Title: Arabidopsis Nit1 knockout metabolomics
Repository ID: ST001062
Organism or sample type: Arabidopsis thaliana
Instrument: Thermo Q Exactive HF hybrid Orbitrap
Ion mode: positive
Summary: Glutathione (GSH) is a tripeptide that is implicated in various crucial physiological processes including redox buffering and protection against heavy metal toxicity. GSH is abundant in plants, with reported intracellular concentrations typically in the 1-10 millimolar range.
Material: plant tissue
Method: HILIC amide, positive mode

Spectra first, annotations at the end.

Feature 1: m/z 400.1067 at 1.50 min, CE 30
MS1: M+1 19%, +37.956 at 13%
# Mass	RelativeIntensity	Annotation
176.0708	100	C10H10NO2+
204.0659	31	C11H10NO3+
222.0765	16	C11H12NO4+
Feature 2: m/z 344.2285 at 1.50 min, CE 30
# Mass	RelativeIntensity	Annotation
58.0655	100
268.3001	79
89.0598	14	C4H9O2+
133.0861	9	C6H13O3+
327.2020	7	C14H31O8+
120.0578	7
86.0728	5
Feature 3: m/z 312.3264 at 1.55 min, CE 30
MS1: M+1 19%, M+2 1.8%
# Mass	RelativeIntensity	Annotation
312.3264	100	precursor
88.0758	4	C4H10NO+
57.0702	1	C4H9+
78.0777	1
78.0836	1
71.0855	1	C5H11+
70.0651	1	C4H8N+
Feature 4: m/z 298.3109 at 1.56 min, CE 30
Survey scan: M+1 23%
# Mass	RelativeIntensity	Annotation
298.3109	100	precursor
102.0915	26	C5H12NO+
57.0702	2	C4H9+
71.0856	1	C5H11+
Feature 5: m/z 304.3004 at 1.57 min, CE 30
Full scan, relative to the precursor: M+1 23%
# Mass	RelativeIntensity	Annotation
304.3003	100	precursor
80.0496	14	C5H6N+
57.0702	2	C4H9+
71.0855	1	C5H11+
76.0713	1
76.0766	1
Feature 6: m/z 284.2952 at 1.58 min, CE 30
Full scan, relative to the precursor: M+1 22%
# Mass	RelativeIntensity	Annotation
284.2953	100	precursor
88.0758	3	C4H10NO+
71.0704	1
57.0703	1	C4H9+
71.0754	1
71.0855	1	C5H11+
70.0653	1	C4H8N+
Feature 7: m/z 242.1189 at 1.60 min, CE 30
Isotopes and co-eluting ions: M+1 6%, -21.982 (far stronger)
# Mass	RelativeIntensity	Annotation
242.1188	100	precursor
178.1205	25	C9H17NNaO+
227.0959	3
Feature 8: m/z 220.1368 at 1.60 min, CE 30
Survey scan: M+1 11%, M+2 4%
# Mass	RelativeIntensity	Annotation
203.1102	100	C10H19O2S+
69.0701	17	C5H9+
220.1369	15	precursor
175.1151	6	C9H19OS+
139.1118	5	C9H15O+
95.0857	4	C7H11+
Feature 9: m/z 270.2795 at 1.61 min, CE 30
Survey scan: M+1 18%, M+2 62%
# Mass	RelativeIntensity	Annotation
270.2792	100	precursor
102.0915	25	C5H12NO+
57.0702	5	C4H9+
71.0858	2	C5H11+
85.1011	1	C6H13+
Feature 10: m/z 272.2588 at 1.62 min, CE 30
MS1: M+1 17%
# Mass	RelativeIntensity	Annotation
272.2587	100	precursor
100.0758	46	C5H10NO+
254.2482	5	C16H32NO+
104.0710	2	C4H10NO2+
Feature 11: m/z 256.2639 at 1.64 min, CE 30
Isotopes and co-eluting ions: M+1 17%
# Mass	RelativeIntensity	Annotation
256.2637	100	precursor
88.0758	3	C4H10NO+
64.0630	1
57.0702	1	C4H9+
64.0673	1
71.0858	1	C5H11+
70.0652	1	C4H8N+
239.1485	1
89.0598	1
Feature 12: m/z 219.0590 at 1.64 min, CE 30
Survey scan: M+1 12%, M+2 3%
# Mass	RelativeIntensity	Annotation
146.0602	100	C9H8NO+
187.0326	32	C10H7N2S+
128.0496	31	C9H6N+
219.0614	14	precursor
179.0402	8
141.0007	8
95.0492	5	C6H7O+
171.0555	4	C10H7N2O+

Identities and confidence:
1 (400.1067): Tentative composition C17H22NO8S+.
2 (344.2285): The ion is C14H34NO8+. Confidence 0.95.
3 (312.3264): The ion is C20H42NO+. Confidence 1.00.
Possible structures for C20H41NO [M+H]+ (probability): 4-hexadecylmorpholine, CCCCCCCCCCCCCCCCN1CCOCC1, p=11% | N-hexadecyl-2-methylpropanamide, CCCCCCCCCCCCCCCCNC(=O)C(C)C, p=3% | something else, p=86%
4 (298.3109): C19H40NO+; most likely C19H39NO as [M+H]+. No structure assigned.
Possible structures for C19H39NO [M+H]+ (probability): 3-methyl-N-tetradecylbutanamide, CCCCCCCCCCCCCCNC(=O)CC(C)C, p=48% | N-tetradecylpentanamide, CCCCCCCCCCCCCCNC(=O)CCCC, p=4% | something else, p=48%
5 (304.3004): The ion is C21H38N+. Likely class: Pyridines and derivatives.
6 (284.2952): C18H38NO+; most likely C18H37NO as [M+H]+. No structure assigned.
Possible structures for C18H37NO [M+H]+ (probability): 4-tetradecylmorpholine, CCCCCCCCCCCCCCN1CCOCC1, p=43% | something else, p=57%
7 (242.1189): The ion is C10H21NNaO2S+. Another ion of the same compound would help confirm this.
8 (220.1368): The ion is C10H22NO2S+.
9 (270.2795): The ion is C17H36NO+. Possibly formed in the source. Confidence 1.00.
10 (272.2588): The ion is C16H34NO2+.
11 (256.2639): C16H34NO+; most likely C16H33NO as [M+H]+. No structure assigned.
Possible structures for C16H33NO [M+H]+ (probability): 4-Dodecylmorpholine, CCCCCCCCCCCCN1CCOCC1, p=24% | something else, p=76%
12 (219.0590): The ion is C11H11N2OS+.
